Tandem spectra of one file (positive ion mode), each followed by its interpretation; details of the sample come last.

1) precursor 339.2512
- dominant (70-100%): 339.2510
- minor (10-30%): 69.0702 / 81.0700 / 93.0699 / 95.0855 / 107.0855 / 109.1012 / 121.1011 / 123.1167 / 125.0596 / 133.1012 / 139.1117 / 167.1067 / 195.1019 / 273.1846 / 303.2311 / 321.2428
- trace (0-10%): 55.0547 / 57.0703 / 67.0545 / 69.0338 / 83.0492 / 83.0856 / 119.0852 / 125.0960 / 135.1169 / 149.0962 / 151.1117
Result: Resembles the [M+H-H2O]+ spectrum of FA 18:1;O2 (m/z 297.2424); the precursor differs by +C2H2O. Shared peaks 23, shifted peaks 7. Ion formula C20H35O4+. Treat the relationship as a lead only. RT = 3.7 min.
Peak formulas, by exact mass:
- 55.0547: C4H7+
- 57.0703: C4H9+
- 67.0545: C5H7+
- 69.0338: C4H5O+
- 69.0702: C5H9+
- 81.0700: C6H9+
- 83.0492: C5H7O+
- 83.0856: C6H11+
- 93.0699: C7H9+
- 95.0855: C7H11+
- 107.0855: C8H11+
- 109.1012: C8H13+
- 119.0852: C9H11+
- 121.1011: C9H13+
- 123.1167: C9H15+
- 125.0596: C7H9O2+
- 125.0960: C8H13O+
- 133.1012: C10H13+
- 135.1169: C10H15+
- 139.1117: C9H15O+
- 149.0962: C10H13O+ (C10H22O3 lost)
- 151.1117: C10H15O+ (C10H20O3 lost)
- 167.1067: C10H15O2+ (C10H20O2 lost)
- 303.2311: C20H31O2+ (2 H2O lost)
- 321.2428: C20H33O3+ (H2O lost)
- 339.2510: C20H35O4+ precursor

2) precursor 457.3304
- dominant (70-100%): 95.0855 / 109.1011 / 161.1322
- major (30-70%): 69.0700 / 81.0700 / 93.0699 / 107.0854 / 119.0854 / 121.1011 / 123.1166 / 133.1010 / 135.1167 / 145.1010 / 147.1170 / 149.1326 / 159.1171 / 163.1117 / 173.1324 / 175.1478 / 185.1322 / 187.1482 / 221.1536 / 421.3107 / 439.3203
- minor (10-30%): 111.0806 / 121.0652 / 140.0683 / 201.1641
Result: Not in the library, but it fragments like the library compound (CC(=CCCC(C)C1CCC2(C)C3=CCC4C(C)(C)C(=O)CCC4(C)C3CCC12C)C(=O)O) offset by +1.9793 = +O -CH2. (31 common, 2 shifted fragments) Likely C29H44O4, observed as [M+H]+. The formula is firmer than the structure. RT = 3.8 min.
Peak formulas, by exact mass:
- 69.0700: C5H9+
- 81.0700: C6H9+
- 93.0699: C7H9+
- 95.0855: C7H11+
- 107.0854: C8H11+
- 109.1011: C8H13+
- 111.0806: C7H11O+
- 119.0854: C9H11+
- 121.0652: C8H9O+
- 121.1011: C9H13+
- 123.1166: C9H15+
- 133.1010: C10H13+
- 135.1167: C10H15+
- 145.1010: C11H13+
- 147.1170: C11H15+
- 149.1326: C11H17+
- 159.1171: C12H15+
- 161.1322: C12H17+
- 163.1117: C11H15O+
- 173.1324: C13H17+
- 175.1478: C13H19+
- 187.1482: C14H19+
- 201.1641: C15H21+
- 221.1536: C14H21O2+
- 439.3203: C29H43O3+ (H2O lost)

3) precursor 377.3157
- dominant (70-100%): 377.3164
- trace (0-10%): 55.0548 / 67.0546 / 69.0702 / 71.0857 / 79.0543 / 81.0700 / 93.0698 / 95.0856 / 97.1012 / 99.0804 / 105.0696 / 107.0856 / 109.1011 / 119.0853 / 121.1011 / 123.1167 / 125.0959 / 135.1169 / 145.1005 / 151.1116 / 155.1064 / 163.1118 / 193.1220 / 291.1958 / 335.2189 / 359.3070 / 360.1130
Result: Formula only (level 4): C23H40N2O2, [M+H]+. RT = 3.8 min.
Peak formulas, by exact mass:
- 55.0548: C4H7+
- 67.0546: C5H7+
- 69.0702: C5H9+
- 71.0857: C5H11+
- 79.0543: C6H7+
- 81.0700: C6H9+
- 93.0698: C7H9+
- 95.0856: C7H11+
- 97.1012: C7H13+
- 99.0804: C6H11O+
- 105.0696: C8H9+
- 107.0856: C8H11+
- 109.1011: C8H13+
- 119.0853: C9H11+
- 121.1011: C9H13+
- 123.1167: C9H15+
- 125.0959: C8H13O+
- 135.1169: C10H15+
- 145.1005: C11H13+
- 151.1116: C10H15O+
- 155.1064: C9H15O2+
- 163.1118: C11H15O+
- 193.1220: C12H17O2+ (C11H24N2 lost)
- 359.3070: C23H39N2O+ (H2O lost)
- 377.3164: C23H41N2O2+ precursor

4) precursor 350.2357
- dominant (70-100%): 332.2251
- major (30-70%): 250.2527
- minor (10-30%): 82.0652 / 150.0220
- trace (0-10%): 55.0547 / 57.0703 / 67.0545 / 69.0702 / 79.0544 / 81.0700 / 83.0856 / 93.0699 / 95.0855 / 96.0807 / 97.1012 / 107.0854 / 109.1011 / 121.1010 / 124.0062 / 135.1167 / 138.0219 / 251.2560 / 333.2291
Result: Ion C17H36NO4S+, likely [M+H]+ of C17H35NO4S; structure open. Confidence 0.89. RT = 3.8 min.
Peak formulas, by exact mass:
- 55.0547: C4H7+
- 69.0702: C5H9+
- 81.0700: C6H9+
- 82.0652: C5H8N+
- 83.0856: C6H11+
- 93.0699: C7H9+
- 95.0855: C7H11+
- 96.0807: C6H10N+
- 124.0062: C2H6NO3S+
- 138.0219: C3H8NO3S+
- 150.0220: C4H8NO3S+
- 250.2527: C17H32N+ (H4O4S lost)
- 332.2251: C17H34NO3S+ (H2O lost)

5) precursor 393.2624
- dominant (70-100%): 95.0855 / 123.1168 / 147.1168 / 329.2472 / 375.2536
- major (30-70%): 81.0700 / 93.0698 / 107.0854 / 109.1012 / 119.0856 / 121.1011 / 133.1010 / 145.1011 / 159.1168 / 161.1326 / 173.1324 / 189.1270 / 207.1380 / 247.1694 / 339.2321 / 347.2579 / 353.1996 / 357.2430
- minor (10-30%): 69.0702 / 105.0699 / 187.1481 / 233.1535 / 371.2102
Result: Composition C23H37O5+; not identified further. Confidence 0.96. RT = 3.9 min.
Peak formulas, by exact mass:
- 69.0702: C5H9+
- 81.0700: C6H9+
- 93.0698: C7H9+
- 95.0855: C7H11+
- 105.0699: C8H9+
- 107.0854: C8H11+
- 109.1012: C8H13+
- 119.0856: C9H11+
- 121.1011: C9H13+
- 123.1168: C9H15+
- 133.1010: C10H13+
- 145.1011: C11H13+
- 147.1168: C11H15+
- 159.1168: C12H15+
- 161.1326: C12H17+
- 173.1324: C13H17+
- 187.1481: C14H19+
- 189.1270: C13H17O+
- 207.1380: C13H19O2+ (C10H18O3 lost)
- 233.1535: C15H21O2+ (C8H16O3 lost)
- 247.1694: C16H23O2+ (C7H14O3 lost)
- 329.2472: C22H33O2+ (CH2O2 + H2O lost)
- 339.2321: C23H31O2+ (3 H2O lost)
- 347.2579: C22H35O3+ (CH2O2 lost)
- 357.2430: C23H33O3+ (2 H2O lost)
- 375.2536: C23H35O4+ (H2O lost)

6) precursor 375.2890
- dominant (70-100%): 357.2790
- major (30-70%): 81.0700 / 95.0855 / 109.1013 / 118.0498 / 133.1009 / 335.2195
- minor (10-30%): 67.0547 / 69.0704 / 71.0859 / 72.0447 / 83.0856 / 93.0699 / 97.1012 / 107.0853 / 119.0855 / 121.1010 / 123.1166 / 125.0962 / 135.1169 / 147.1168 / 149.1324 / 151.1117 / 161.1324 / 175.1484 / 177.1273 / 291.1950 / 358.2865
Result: Composition C24H39O3+; not identified further. Confidence 0.99. RT = 4.0 min.
Peak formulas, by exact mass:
- 67.0547: C5H7+
- 69.0704: C5H9+
- 71.0859: C5H11+
- 81.0700: C6H9+
- 83.0856: C6H11+
- 93.0699: C7H9+
- 95.0855: C7H11+
- 97.1012: C7H13+
- 107.0853: C8H11+
- 109.1013: C8H13+
- 119.0855: C9H11+
- 121.1010: C9H13+
- 123.1166: C9H15+
- 125.0962: C8H13O+
- 133.1009: C10H13+
- 135.1169: C10H15+
- 147.1168: C11H15+
- 149.1324: C11H17+
- 151.1117: C10H15O+
- 161.1324: C12H17+
- 175.1484: C13H19+
- 177.1273: C12H17O+ (C12H22O2 lost)
- 291.1950: C18H27O3+ (C6H12 lost)
- 357.2790: C24H37O2+ (H2O lost)
- 358.2865: C24H38O2+•

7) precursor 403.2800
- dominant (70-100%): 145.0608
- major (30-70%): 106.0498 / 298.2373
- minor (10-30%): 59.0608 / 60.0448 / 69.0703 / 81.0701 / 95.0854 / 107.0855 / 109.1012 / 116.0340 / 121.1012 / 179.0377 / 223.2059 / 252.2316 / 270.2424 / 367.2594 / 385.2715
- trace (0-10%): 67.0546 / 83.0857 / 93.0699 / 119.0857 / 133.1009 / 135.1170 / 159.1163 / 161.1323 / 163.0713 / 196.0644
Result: Ion C20H39N2O6+, likely [M+H]+ of C20H38N2O6; structure open. Confidence 0.99. RT = 4.0 min.
Possible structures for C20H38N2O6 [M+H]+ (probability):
- CCCCCCCCCCCCC(O)CC(=O)NCC(=O)NC(CO)C(=O)O (in silico) (6%)
- CC(C)CCCCCCCCCC(O)CC(=O)NCC(=O)NC(CO)C(=O)O (in silico) (5%)
- other (89%)
Peak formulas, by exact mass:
- 59.0608: C2H7N2+
- 60.0448: C2H6NO+
- 67.0546: C5H7+
- 69.0703: C5H9+
- 81.0701: C6H9+
- 83.0857: C6H11+
- 93.0699: C7H9+
- 95.0854: C7H11+
- 106.0498: C3H8NO3+
- 107.0855: C8H11+
- 109.1012: C8H13+
- 116.0340: C4H6NO3+
- 119.0857: C9H11+
- 121.1012: C9H13+
- 133.1009: C10H13+
- 135.1170: C10H15+
- 145.0608: C5H9N2O3+
- 159.1163: C12H15+
- 161.1323: C12H17+
- 163.0713: C5H11N2O4+
- 223.2059: C15H27O+ (C5H12N2O5 lost)
- 252.2316: C16H30NO+ (C4H9NO5 lost)
- 270.2424: C16H32NO2+ (C4H7NO4 lost)
- 298.2373: C17H32NO3+ (C3H7NO3 lost)
- 367.2594: C20H35N2O4+ (2 H2O lost)
- 385.2715: C20H37N2O5+ (H2O lost)

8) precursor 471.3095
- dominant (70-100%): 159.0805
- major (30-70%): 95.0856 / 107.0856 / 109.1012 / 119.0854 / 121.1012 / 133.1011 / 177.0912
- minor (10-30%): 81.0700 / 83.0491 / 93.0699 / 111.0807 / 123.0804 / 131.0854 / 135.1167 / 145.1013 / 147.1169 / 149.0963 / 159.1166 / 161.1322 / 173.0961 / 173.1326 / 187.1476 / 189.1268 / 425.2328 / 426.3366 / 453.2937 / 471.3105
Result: Composition C29H43O5+; not identified further. Confidence 0.98. RT = 4.0 min.
Possible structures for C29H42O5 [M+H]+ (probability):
- Camphoratin G, C=C(CCC(C)C1CCC2C3=C(C(=O)CC21C)C1(C)CCC(=O)C(C)C1CC3O)C(C)C(=O)O (21%)
- 19alpha-19-Hydroxy-3,11-dioxo-12-ursen-28-oic acid, CC1CCC2(C(=O)O)CCC3C(=CC(=O)C4C3(C)CCC3C(C)(C)C(=O)CCC34C)C2C1(C)O (5%)
- CC(C)=CCCC1=C2C(CC3(C)C2CCC2C4(C)CCC(O)C(C)C4C(O)C(=O)C23C)OC1=O (4%)
- other (70%)
Peak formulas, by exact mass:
- 81.0700: C6H9+
- 83.0491: C5H7O+
- 93.0699: C7H9+
- 95.0856: C7H11+
- 107.0856: C8H11+
- 109.1012: C8H13+
- 111.0807: C7H11O+
- 119.0854: C9H11+
- 121.1012: C9H13+
- 123.0804: C8H11O+
- 131.0854: C10H11+
- 133.1011: C10H13+
- 135.1167: C10H15+
- 145.1013: C11H13+
- 147.1169: C11H15+
- 149.0963: C10H13O+
- 159.0805: C11H11O+
- 159.1166: C12H15+
- 161.1322: C12H17+
- 173.0961: C12H13O+
- 173.1326: C13H17+
- 177.0912: C11H13O2+
- 187.1476: C14H19+
- 189.1268: C13H17O+
- 471.3105: C29H43O5+ precursor

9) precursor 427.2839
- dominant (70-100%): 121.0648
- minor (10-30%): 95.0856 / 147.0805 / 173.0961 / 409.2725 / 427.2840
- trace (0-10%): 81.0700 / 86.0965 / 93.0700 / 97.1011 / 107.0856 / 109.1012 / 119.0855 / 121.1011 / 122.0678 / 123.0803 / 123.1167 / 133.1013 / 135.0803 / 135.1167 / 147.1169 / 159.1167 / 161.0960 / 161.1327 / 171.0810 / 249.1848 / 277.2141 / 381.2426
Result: Composition C27H39O4+; not identified further. Class: Steroids and steroid derivatives. Confidence 0.98. RT = 4.1 min.
Peak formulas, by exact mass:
- 81.0700: C6H9+
- 93.0700: C7H9+
- 95.0856: C7H11+
- 97.1011: C7H13+
- 107.0856: C8H11+
- 109.1012: C8H13+
- 119.0855: C9H11+
- 121.0648: C8H9O+
- 121.1011: C9H13+
- 123.0803: C8H11O+
- 123.1167: C9H15+
- 133.1013: C10H13+
- 135.0803: C9H11O+
- 135.1167: C10H15+
- 147.0805: C10H11O+
- 147.1169: C11H15+
- 159.1167: C12H15+
- 161.0960: C11H13O+
- 161.1327: C12H17+
- 171.0810: C12H11O+
- 173.0961: C12H13O+
- 249.1848: C16H25O2+ (C11H14O2 lost)
- 381.2426: C25H33O3+ (C2H6O lost)
- 409.2725: C27H37O3+ (H2O lost)
- 427.2840: C27H39O4+ precursor

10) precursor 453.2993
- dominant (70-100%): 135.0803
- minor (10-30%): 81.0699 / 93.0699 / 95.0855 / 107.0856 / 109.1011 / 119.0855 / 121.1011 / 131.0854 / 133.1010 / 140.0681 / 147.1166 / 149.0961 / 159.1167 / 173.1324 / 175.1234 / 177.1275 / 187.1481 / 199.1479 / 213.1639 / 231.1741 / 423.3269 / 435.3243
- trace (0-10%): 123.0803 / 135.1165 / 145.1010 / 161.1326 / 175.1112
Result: Best ion formula, uncertain: C29H41O4+. Confidence 0.78. RT = 4.1 min.
Peak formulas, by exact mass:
- 81.0699: C6H9+
- 93.0699: C7H9+
- 95.0855: C7H11+
- 107.0856: C8H11+
- 109.1011: C8H13+
- 119.0855: C9H11+
- 121.1011: C9H13+
- 123.0803: C8H11O+
- 131.0854: C10H11+
- 133.1010: C10H13+
- 135.0803: C9H11O+
- 135.1165: C10H15+
- 145.1010: C11H13+
- 147.1166: C11H15+
- 149.0961: C10H13O+
- 159.1167: C12H15+
- 161.1326: C12H17+
- 173.1324: C13H17+
- 175.1112: C12H15O+
- 177.1275: C12H17O+
- 187.1481: C14H19+
- 199.1479: C15H19+
- 213.1639: C16H21+
- 231.1741: C16H23O+

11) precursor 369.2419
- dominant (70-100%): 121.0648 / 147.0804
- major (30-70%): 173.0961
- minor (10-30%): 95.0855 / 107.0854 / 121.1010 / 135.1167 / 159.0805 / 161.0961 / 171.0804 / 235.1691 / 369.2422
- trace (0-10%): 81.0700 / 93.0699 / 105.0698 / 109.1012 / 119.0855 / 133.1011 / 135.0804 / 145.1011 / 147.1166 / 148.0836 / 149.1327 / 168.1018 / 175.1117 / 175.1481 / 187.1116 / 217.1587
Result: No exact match. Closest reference: testolactone, CC12CCC3C(CC=C4CC(=O)C=CC43C)C1CCC(=O)O2 ([M+H]+ 301.1798), shifted by +68.0626 (+C5H8). (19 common, 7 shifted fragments) Ion C24H33O3+, neutral C24H32O3. The scaffold is a hypothesis. RT = 4.1 min.
Peak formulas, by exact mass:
- 81.0700: C6H9+
- 93.0699: C7H9+
- 95.0855: C7H11+
- 105.0698: C8H9+
- 107.0854: C8H11+
- 119.0855: C9H11+
- 121.0648: C8H9O+
- 121.1010: C9H13+
- 133.1011: C10H13+
- 135.0804: C9H11O+
- 145.1011: C11H13+
- 147.0804: C10H11O+
- 147.1166: C11H15+
- 149.1327: C11H17+
- 159.0805: C11H11O+
- 161.0961: C11H13O+
- 171.0804: C12H11O+ (C12H22O2 lost)
- 173.0961: C12H13O+ (C12H20O2 lost)
- 175.1117: C12H15O+ (C12H18O2 lost)
- 175.1481: C13H19+ (C11H14O3 lost)
- 187.1116: C13H15O+ (C11H18O2 lost)
- 217.1587: C15H21O+ (C9H12O2 lost)
- 235.1691: C15H23O2+ (C9H10O lost)
- 369.2422: C24H33O3+ precursor

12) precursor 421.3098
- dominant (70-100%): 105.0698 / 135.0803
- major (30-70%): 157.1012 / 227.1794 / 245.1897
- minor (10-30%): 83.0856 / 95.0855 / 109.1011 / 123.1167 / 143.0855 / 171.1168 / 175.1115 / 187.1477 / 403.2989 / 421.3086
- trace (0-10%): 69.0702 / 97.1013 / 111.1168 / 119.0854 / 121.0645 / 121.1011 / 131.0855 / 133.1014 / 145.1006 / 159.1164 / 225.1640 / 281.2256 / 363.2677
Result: Best ion formula, uncertain: C29H41O2+. Confidence 0.81. RT = 4.1 min.
Peak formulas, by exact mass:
- 69.0702: C5H9+
- 83.0856: C6H11+
- 95.0855: C7H11+
- 97.1013: C7H13+
- 105.0698: C8H9+
- 109.1011: C8H13+
- 111.1168: C8H15+
- 119.0854: C9H11+
- 121.0645: C8H9O+
- 121.1011: C9H13+
- 123.1167: C9H15+
- 131.0855: C10H11+
- 133.1014: C10H13+
- 135.0803: C9H11O+
- 143.0855: C11H11+
- 145.1006: C11H13+
- 157.1012: C12H13+
- 159.1164: C12H15+
- 171.1168: C13H15+
- 175.1115: C12H15O+
- 187.1477: C14H19+
- 225.1640: C17H21+ (C12H20O2 lost)
- 227.1794: C17H23+ (C12H18O2 lost)
- 245.1897: C17H25O+ (C12H16O lost)
- 281.2256: C21H29+ (C8H12O2 lost)
- 363.2677: C26H35O+ (C3H6O lost)
- 403.2989: C29H39O+ (H2O lost)
- 421.3086: C29H41O2+ precursor

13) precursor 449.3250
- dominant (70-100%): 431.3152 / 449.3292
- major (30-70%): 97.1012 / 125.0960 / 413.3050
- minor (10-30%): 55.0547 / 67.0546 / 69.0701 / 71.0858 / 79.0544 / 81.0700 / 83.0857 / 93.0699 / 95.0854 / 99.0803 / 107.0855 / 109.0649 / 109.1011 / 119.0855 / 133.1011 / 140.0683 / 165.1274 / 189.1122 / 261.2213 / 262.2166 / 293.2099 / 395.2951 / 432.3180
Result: Composition C27H45O5+; not identified further. Confidence 0.92. RT = 4.2 min.
Peak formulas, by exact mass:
- 55.0547: C4H7+
- 67.0546: C5H7+
- 69.0701: C5H9+
- 71.0858: C5H11+
- 79.0544: C6H7+
- 81.0700: C6H9+
- 83.0857: C6H11+
- 93.0699: C7H9+
- 95.0854: C7H11+
- 97.1012: C7H13+
- 99.0803: C6H11O+
- 107.0855: C8H11+
- 109.0649: C7H9O+
- 109.1011: C8H13+
- 119.0855: C9H11+
- 125.0960: C8H13O+
- 133.1011: C10H13+
- 165.1274: C11H17O+
- 189.1122: C9H17O4+
- 261.2213: C18H29O+ (C9H16O4 lost)
- 293.2099: C18H29O3+ (C9H16O2 lost)
- 395.2951: C27H39O2+ (3 H2O lost)
- 413.3050: C27H41O3+ (2 H2O lost)
- 431.3152: C27H43O4+ (H2O lost)
- 449.3292: C27H45O5+ precursor

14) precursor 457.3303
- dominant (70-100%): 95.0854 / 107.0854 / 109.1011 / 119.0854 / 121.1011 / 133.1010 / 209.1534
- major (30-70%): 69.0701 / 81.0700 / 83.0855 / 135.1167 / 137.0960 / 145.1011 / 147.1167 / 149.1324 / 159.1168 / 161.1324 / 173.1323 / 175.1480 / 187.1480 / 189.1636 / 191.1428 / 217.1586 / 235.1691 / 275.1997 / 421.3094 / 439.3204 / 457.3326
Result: Level 3: related to the [M+H]+ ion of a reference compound, CC(=CCCC(C)C1CCC2(C)C3=CCC4C(C)(C)C(=O)CCC4(C)C3CCC12C)C(=O)O, with +O -CH2 (+1.9793 Da). (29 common, 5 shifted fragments) Likely C29H44O4, observed as [M+H]+. The link is tentative. RT = 4.2 min.
Peak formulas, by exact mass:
- 69.0701: C5H9+
- 81.0700: C6H9+
- 83.0855: C6H11+
- 95.0854: C7H11+
- 107.0854: C8H11+
- 109.1011: C8H13+
- 119.0854: C9H11+
- 121.1011: C9H13+
- 133.1010: C10H13+
- 135.1167: C10H15+
- 137.0960: C9H13O+
- 145.1011: C11H13+
- 147.1167: C11H15+
- 149.1324: C11H17+
- 159.1168: C12H15+
- 161.1324: C12H17+
- 173.1323: C13H17+
- 175.1480: C13H19+
- 187.1480: C14H19+
- 189.1636: C14H21+
- 191.1428: C13H19O+
- 209.1534: C13H21O2+
- 217.1586: C15H21O+
- 235.1691: C15H23O2+
- 439.3204: C29H43O3+ (H2O lost)
- 457.3326: C29H45O4+ precursor

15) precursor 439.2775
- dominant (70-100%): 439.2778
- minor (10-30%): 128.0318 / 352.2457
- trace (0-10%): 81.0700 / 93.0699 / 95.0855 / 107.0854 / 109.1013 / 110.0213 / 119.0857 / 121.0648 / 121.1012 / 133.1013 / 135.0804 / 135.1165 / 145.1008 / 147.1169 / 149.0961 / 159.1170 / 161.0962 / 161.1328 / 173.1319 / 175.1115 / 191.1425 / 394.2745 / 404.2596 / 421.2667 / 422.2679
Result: Ion C21H40N2NaO6+, likely [M+Na]+ of C21H40N2O6; structure open. Class: Carboxylic acids and derivatives. Confidence 0.94. RT = 4.2 min.
Possible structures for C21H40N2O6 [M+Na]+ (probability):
- CCCCCCCCCCCCCC(O)CC(=O)NCC(=O)NC(CO)C(=O)O (in silico) (9%)
- CC(C)CCCCCCCCCCC(O)CC(=O)NCC(=O)NC(CO)C(=O)O (in silico) (7%)
- other (84%)
Peak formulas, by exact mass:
- 81.0700: C6H9+
- 93.0699: C7H9+
- 95.0855: C7H11+
- 107.0854: C8H11+
- 109.1013: C8H13+
- 110.0213: C3H5NNaO2+
- 119.0857: C9H11+
- 121.0648: C8H9O+
- 121.1012: C9H13+
- 128.0318: C3H7NNaO3+
- 133.1013: C10H13+
- 135.0804: C9H11O+
- 135.1165: C10H15+
- 145.1008: C11H13+
- 147.1169: C11H15+
- 149.0961: C10H13O+
- 159.1170: C12H15+
- 161.0962: C11H13O+
- 161.1328: C12H17+
- 173.1319: C13H17+
- 175.1115: C12H15O+
- 191.1425: C13H19O+
- 352.2457: C18H35NNaO4+ (C3H5NO2 lost)
- 421.2667: C21H38N2NaO5+ (H2O lost)
- 439.2778: C21H40N2NaO6+ precursor

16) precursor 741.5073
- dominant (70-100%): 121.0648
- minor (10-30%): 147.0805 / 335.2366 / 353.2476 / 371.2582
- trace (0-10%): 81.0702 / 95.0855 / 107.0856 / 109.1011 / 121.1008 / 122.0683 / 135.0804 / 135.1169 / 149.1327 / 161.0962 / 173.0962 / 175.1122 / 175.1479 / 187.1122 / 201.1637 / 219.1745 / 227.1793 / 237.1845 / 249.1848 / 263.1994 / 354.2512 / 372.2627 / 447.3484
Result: Composition C48H69O6+; not identified further. Class: Steroids and steroid derivatives. Confidence 0.99. RT = 4.2 min.
Possible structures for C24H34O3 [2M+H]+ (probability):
- 3-Oxochola-1,4-dien-24-oic Acid, CC(CCC(=O)O)C1CCC2C3CCC4=CC(=O)C=CC4(C)C3CCC12C (30%)
- other (70%)
Peak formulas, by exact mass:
- 95.0855: C7H11+
- 121.0648: C8H9O+
- 135.0804: C9H11O+
- 147.0805: C10H11O+
- 161.0962: C11H13O+
- 173.0962: C12H13O+
- 201.1637: C15H21+
- 219.1745: C15H23O+
- 237.1845: C15H25O2+
- 249.1848: C16H25O2+
- 335.2366: C24H31O+
- 353.2476: C24H33O2+
- 371.2582: C24H35O3+

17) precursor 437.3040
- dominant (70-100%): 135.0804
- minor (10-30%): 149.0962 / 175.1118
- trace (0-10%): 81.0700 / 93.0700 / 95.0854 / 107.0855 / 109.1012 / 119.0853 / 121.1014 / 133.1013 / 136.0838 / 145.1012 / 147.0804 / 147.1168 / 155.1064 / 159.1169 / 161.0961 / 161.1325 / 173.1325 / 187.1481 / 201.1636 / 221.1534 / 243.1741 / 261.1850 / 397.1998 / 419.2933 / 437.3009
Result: Composition C29H41O3+; not identified further. Confidence 0.98. RT = 4.2 min.
Peak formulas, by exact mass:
- 81.0700: C6H9+
- 93.0700: C7H9+
- 95.0854: C7H11+
- 107.0855: C8H11+
- 109.1012: C8H13+
- 119.0853: C9H11+
- 121.1014: C9H13+
- 133.1013: C10H13+
- 135.0804: C9H11O+
- 145.1012: C11H13+
- 147.0804: C10H11O+
- 147.1168: C11H15+
- 149.0962: C10H13O+
- 155.1064: C9H15O2+
- 159.1169: C12H15+
- 161.0961: C11H13O+
- 173.1325: C13H17+
- 175.1118: C12H15O+
- 187.1481: C14H19+
- 201.1636: C15H21+
- 221.1534: C14H21O2+
- 243.1741: C17H23O+ (C12H18O2 lost)
- 261.1850: C17H25O2+ (C12H16O lost)
- 419.2933: C29H39O2+ (H2O lost)
- 437.3009: C29H41O3+ precursor

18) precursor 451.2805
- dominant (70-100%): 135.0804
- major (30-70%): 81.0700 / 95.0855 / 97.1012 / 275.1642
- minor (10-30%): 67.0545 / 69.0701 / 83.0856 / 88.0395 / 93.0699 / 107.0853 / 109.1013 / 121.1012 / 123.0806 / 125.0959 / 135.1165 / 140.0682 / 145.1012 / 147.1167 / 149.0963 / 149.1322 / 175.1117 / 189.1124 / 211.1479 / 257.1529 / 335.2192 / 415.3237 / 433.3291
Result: Composition C27H40NaO4+; not identified further. Another ion of the same compound would help confirm this. Confidence 0.94. RT = 4.2 min.
Peak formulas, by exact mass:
- 67.0545: C5H7+
- 69.0701: C5H9+
- 81.0700: C6H9+
- 83.0856: C6H11+
- 93.0699: C7H9+
- 95.0855: C7H11+
- 97.1012: C7H13+
- 107.0853: C8H11+
- 109.1013: C8H13+
- 121.1012: C9H13+
- 123.0806: C8H11O+
- 125.0959: C8H13O+
- 135.0804: C9H11O+
- 135.1165: C10H15+
- 145.1012: C11H13+
- 147.1167: C11H15+
- 149.0963: C10H13O+
- 149.1322: C11H17+
- 175.1117: C12H15O+
- 189.1124: C9H17O4+
- 211.1479: C16H19+
- 257.1529: C17H21O2+ (C10H19NaO2 lost)
- 275.1642: C17H23O3+ (C10H17NaO lost)
- 335.2192: C18H32NaO4+ (C9H8 lost)

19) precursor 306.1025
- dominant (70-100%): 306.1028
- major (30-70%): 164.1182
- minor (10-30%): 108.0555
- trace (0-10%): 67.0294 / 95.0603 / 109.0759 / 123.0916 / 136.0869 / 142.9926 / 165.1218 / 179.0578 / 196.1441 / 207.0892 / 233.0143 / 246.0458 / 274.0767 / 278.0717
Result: Level 2: C11H20N3O3PS | [M+H]+ | c1(OP(=S)(OC)OC)cc(C)nc(N(CC)CC)n1. Belongs to Organic thiophosphoric acids and derivatives. RT = 4.3 min.
Peak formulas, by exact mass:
- 67.0294: C3H3N2+
- 95.0603: C5H7N2+
- 108.0555: C5H6N3+ (C6H15O3PS lost)
- 109.0759: C6H9N2+ (C5H12NO3PS lost)
- 123.0916: C7H11N2+ (C4H10NO3PS lost)
- 136.0869: C7H10N3+ (C4H11O3PS lost)
- 142.9926: C2H8O3PS+ (C9H13N3 lost)
- 164.1182: C9H14N3+ (C2H7O3PS lost)
- 207.0892: C7H16N2O3P+ (C4H5NS lost)
- 278.0717: C9H17N3O3PS+ (C2H4 lost)
- 306.1028: C11H21N3O3PS+ precursor

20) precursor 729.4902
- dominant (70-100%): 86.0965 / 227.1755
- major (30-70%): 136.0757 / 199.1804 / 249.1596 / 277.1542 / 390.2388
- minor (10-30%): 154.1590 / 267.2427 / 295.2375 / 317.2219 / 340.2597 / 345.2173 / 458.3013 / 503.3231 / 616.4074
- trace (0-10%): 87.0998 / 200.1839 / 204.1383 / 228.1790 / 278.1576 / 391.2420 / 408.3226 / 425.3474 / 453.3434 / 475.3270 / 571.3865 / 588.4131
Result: Ion C39H65N6O7+, likely [M+H]+ of C39H64N6O7; structure open. Class: Carboxylic acids and derivatives. Confidence 0.98. RT = 4.3 min.
Peak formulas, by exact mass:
- 86.0965: C5H12N+
- 136.0757: C8H10NO+
- 154.1590: C10H20N+
- 199.1804: C11H23N2O+
- 204.1383: C13H18NO+
- 227.1755: C12H23N2O2+
- 249.1596: C14H21N2O2+
- 267.2427: C16H31N2O+
- 277.1542: C15H21N2O3+
- 295.2375: C17H31N2O2+
- 317.2219: C19H29N2O2+
- 340.2597: C18H34N3O3+
- 345.2173: C20H29N2O3+
- 390.2388: C21H32N3O4+
- 408.3226: C23H42N3O3+
- 453.3434: C24H45N4O4+
- 458.3013: C26H40N3O4+
- 475.3270: C26H43N4O4+
- 503.3231: C27H43N4O5+

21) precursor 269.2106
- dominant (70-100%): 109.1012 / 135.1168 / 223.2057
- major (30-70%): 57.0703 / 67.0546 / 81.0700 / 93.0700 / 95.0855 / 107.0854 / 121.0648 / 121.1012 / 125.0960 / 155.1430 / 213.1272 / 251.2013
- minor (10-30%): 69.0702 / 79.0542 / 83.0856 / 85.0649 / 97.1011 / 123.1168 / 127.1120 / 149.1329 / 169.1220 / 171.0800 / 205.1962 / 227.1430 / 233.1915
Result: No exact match. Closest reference: 8-hydroxy-8-(3-octyloxiran-2-yl)octanoic acid, CCCCCCCCC1OC1C(O)CCCCCCC(=O)O ([M+H-H2O]+ 297.2424), shifted by -28.0313 (-C2H4). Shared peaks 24, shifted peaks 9. That gives C16H29O3+. The scaffold is a hypothesis. RT = 4.3 min.
Peak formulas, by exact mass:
- 57.0703: C4H9+
- 67.0546: C5H7+
- 69.0702: C5H9+
- 79.0542: C6H7+ (C10H22O3 lost)
- 81.0700: C6H9+ (C10H20O3 lost)
- 83.0856: C6H11+ (C10H18O3 lost)
- 85.0649: C5H9O+ (C11H20O2 lost)
- 93.0700: C7H9+ (C9H20O3 lost)
- 95.0855: C7H11+ (C9H18O3 lost)
- 97.1011: C7H13+ (C9H16O3 lost)
- 107.0854: C8H11+ (C8H18O3 lost)
- 109.1012: C8H13+ (C8H16O3 lost)
- 121.0648: C8H9O+ (C8H20O2 lost)
- 121.1012: C9H13+ (C7H16O3 lost)
- 123.1168: C9H15+ (C7H14O3 lost)
- 125.0960: C8H13O+ (C8H16O2 lost)
- 127.1120: C8H15O+ (C8H14O2 lost)
- 135.1168: C10H15+ (C6H14O3 lost)
- 149.1329: C11H17+ (C5H12O3 lost)
- 155.1430: C10H19O+ (C6H10O2 lost)
- 205.1962: C15H25+ (CH2O2 + H2O lost)
- 223.2057: C15H27O+ (CH2O2 lost)
- 251.2013: C16H27O2+ (H2O lost)

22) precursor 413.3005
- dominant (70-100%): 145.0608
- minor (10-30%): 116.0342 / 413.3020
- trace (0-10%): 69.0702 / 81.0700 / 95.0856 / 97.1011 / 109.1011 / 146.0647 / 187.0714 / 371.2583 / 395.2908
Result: Composition C22H41N2O5+; not identified further. Class: Carboxylic acids and derivatives. Confidence 0.99. RT = 4.3 min.
Peak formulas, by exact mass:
- 116.0342: C4H6NO3+
- 145.0608: C5H9N2O3+
- 395.2908: C22H39N2O4+ (H2O lost)
- 413.3020: C22H41N2O5+ precursor

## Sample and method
Source given for the study: environmental samples
Mass spectrometer: Q Exactive
Preparation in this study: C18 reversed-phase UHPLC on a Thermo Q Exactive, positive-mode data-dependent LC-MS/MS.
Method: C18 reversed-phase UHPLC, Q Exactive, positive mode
Project: EMP 500 Metabolomics
Tags: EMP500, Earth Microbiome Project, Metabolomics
